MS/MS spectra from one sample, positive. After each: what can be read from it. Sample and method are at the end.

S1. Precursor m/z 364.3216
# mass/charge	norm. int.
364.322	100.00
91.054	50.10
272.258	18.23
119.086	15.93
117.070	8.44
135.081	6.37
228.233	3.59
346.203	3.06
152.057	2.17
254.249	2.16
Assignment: Ion formula C23H42NO2+; adduct and structure open. Likely class: Benzene and substituted derivatives. Confidence 1.00. Observed at 8.9 min.

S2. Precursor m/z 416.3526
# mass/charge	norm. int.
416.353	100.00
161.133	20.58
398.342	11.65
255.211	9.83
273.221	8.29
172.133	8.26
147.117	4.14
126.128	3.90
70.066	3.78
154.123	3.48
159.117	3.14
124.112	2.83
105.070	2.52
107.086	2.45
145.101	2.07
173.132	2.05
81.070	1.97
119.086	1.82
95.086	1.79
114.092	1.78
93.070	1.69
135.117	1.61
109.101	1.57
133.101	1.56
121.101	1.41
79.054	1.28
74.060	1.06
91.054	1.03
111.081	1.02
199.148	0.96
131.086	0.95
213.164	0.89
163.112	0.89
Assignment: Level 3: C27H45NO2 | [M+H]+ | Tomatidine or isomer | CC1CCC2(NC1)OC1CC3C4CCC5CC(O)CCC5(C)C4CCC3(C)C1C2C. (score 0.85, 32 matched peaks). Observed at 8.9 min.

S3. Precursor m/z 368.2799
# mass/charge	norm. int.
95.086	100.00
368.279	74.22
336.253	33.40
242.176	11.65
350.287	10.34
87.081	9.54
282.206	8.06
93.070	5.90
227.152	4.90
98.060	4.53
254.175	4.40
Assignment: Ion formula C21H38NO4+; adduct and structure open. Confidence 0.99. Observed at 9.0 min.

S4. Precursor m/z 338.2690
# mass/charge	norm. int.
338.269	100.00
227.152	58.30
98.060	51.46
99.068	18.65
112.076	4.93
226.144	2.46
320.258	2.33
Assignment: Ion formula C20H36NO3+; adduct and structure open. Confidence 0.99. Observed at 9.0 min.

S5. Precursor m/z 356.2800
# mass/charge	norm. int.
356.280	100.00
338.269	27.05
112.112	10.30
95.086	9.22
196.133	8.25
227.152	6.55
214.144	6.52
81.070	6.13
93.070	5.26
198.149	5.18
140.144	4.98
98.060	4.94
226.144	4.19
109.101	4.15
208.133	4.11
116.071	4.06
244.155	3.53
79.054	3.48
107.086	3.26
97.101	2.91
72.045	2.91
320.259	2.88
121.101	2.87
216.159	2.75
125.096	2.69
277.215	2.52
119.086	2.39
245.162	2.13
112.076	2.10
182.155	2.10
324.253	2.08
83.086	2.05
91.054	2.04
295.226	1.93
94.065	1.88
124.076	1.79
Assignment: Ion C20H38NO4+, likely [M+H]+ of C20H37NO4; structure open. Confidence 0.70. Observed at 9.0 min.

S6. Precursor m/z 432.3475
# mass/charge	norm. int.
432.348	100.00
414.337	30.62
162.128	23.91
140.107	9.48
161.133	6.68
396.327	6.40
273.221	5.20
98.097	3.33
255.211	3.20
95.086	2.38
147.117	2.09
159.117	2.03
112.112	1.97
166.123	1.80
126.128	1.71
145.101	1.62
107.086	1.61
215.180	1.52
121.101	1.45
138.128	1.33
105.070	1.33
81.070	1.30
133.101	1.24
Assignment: Ion C27H46NO3+, likely [M+H]+ of C27H45NO3; structure open. Likely class: Steroids and steroid derivatives. Confidence 0.98. Observed at 9.0 min.

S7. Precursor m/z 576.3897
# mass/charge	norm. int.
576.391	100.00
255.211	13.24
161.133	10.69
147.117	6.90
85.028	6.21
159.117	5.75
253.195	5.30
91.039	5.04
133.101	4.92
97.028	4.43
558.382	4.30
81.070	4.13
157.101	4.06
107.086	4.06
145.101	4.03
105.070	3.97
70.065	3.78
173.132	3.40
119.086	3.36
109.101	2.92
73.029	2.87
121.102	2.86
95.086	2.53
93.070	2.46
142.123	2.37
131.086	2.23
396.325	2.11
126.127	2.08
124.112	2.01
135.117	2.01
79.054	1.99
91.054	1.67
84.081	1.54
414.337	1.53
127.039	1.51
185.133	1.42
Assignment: Ion formula C33H54NO7+; adduct and structure open. Likely class: Steroids and steroid derivatives. Confidence 0.98. Observed at 9.0 min.

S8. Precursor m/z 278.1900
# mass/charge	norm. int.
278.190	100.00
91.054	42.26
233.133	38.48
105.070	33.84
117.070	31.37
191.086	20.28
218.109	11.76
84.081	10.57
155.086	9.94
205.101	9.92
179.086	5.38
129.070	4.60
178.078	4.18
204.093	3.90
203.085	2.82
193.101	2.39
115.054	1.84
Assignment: Putatively Amitriptyline (C20H23N, [M+H]+): CN(C)CCC=C1c2ccccc2CCc2ccccc21 Isomers are not excluded. Observed at 9.0 min.

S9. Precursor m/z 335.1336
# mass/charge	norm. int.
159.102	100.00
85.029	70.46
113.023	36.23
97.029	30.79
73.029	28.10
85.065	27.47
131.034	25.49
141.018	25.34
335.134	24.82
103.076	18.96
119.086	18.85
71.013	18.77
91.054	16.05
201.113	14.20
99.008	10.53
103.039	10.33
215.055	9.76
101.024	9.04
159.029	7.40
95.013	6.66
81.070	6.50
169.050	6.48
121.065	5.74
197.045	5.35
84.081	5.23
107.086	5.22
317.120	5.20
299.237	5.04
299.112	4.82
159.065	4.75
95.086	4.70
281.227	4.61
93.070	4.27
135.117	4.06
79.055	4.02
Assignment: Ion formula C14H23O9+; adduct and structure open. Confidence 0.98. Observed at 9.0 min.

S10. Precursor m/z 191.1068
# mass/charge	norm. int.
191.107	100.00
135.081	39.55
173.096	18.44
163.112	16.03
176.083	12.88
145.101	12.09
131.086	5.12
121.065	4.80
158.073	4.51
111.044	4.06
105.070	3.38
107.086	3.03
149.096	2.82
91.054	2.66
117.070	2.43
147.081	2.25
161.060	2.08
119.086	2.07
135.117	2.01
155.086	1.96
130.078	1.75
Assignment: Ion C12H15O2+, likely [M+H]+ of C12H14O2; structure open. Confidence 0.87. Observed at 9.1 min.

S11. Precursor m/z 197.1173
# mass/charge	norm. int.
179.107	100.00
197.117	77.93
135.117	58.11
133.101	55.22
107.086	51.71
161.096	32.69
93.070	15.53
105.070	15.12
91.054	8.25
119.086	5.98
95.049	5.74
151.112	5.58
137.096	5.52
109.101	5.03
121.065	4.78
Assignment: [M+H]+, C11H16O3, CC1(C)CC(O)CC2(C)OC(=O)C=C12, Loliolide [level 2] A positional isomer or stereoisomer could give the same spectrum. Class: Organoheterocyclic compounds / Benzofurans. Observed at 9.1 min.

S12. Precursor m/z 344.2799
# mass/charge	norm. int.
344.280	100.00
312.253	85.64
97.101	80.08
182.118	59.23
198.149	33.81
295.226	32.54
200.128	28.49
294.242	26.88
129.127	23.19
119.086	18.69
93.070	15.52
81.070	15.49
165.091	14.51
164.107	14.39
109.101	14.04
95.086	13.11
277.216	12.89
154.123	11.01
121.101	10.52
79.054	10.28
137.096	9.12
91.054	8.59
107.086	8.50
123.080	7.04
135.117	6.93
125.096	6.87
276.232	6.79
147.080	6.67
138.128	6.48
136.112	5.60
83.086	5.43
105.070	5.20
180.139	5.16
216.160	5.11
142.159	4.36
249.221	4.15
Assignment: Ion formula C19H38NO4+; adduct and structure open. Likely class: Fatty Acyls. Confidence 0.97. Observed at 9.1 min.

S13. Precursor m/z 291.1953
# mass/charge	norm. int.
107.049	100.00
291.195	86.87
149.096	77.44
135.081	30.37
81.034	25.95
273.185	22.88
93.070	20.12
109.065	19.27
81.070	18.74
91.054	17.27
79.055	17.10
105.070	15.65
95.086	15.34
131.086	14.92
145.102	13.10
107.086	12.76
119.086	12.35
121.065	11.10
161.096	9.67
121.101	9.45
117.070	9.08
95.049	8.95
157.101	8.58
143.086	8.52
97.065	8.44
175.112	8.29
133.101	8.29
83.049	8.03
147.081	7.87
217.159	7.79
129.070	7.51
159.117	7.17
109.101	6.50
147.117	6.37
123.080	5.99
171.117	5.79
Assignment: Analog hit: FA 18:3;O | [M+H-H2O]+ | delta +13.9793 | +O -H2. That gives C18H27O3+. Suggests CH2 oxidized to a carbonyl. The link is tentative. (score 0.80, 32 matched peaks). Observed at 9.1 min.

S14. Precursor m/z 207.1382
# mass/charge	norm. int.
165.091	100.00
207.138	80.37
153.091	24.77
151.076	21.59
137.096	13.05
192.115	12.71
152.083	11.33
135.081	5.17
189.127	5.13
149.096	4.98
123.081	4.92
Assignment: Ion C13H19O2+, likely [M+H]+ of C13H18O2; structure open. Confidence 0.72. Observed at 9.2 min.
Candidates for C13H18O2 [M+H]+, with the chance of each: 2,2,4,6,7-pentamethyl-3H-1-benzofuran-5-ol, Cc1c(C)c2c(c(C)c1O)CC(C)(C)O2 8%; 2,5,7,8-tetramethyl-3,4-dihydro-2H-chromen-6-ol, Cc1c(C)c2c(c(C)c1O)CCC(C)O2 4%; other 88%

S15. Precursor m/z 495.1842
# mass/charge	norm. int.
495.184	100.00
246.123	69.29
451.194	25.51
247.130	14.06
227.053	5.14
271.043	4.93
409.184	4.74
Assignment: Ion C22H32NaO11+, likely [M+Na]+ of C22H32O11; structure open. Confidence 0.95. Observed at 9.2 min.

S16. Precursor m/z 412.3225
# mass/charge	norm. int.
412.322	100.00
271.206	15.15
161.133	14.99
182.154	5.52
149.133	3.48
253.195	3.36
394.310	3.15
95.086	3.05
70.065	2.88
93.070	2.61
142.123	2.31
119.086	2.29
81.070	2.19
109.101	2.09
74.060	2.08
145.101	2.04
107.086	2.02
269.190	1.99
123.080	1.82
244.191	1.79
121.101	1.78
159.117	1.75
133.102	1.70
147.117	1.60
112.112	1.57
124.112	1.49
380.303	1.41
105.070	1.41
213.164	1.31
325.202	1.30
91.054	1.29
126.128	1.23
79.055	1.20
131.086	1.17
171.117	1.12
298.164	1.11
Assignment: Ion formula C27H42NO2+; adduct and structure open. Likely class: Steroids and steroid derivatives. Confidence 0.91. Observed at 9.2 min.

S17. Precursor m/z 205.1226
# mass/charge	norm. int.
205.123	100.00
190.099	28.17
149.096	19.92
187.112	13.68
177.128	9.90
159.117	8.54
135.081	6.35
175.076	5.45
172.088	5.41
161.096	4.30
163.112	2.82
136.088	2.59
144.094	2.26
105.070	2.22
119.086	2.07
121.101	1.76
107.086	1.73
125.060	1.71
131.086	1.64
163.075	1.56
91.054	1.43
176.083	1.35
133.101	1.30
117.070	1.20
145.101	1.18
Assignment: Ion formula C13H17O2+; adduct and structure open. Confidence 1.00. Observed at 9.2 min.

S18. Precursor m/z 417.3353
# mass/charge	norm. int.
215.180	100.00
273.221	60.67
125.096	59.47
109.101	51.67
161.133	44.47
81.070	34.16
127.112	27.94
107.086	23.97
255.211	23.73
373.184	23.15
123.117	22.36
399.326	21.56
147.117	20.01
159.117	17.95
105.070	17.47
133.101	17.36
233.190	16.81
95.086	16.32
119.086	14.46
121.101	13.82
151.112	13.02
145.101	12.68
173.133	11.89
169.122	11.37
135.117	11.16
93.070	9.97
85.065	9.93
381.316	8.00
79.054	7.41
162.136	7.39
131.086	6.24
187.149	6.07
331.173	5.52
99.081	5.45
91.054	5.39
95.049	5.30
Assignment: No annotation. Observed at 9.2 min.

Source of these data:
Organism or sample type: Solanum lycopersicum
MS platform: Q Exactive
Study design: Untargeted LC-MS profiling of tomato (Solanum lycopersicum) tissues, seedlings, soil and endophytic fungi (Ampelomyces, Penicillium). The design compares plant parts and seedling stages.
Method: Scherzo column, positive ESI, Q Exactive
Extract: methanol-water (1:1)
Material: Seedling
Time: 1 days post planting
Dataset: Tomato Endophyte Positive Mode
Accession: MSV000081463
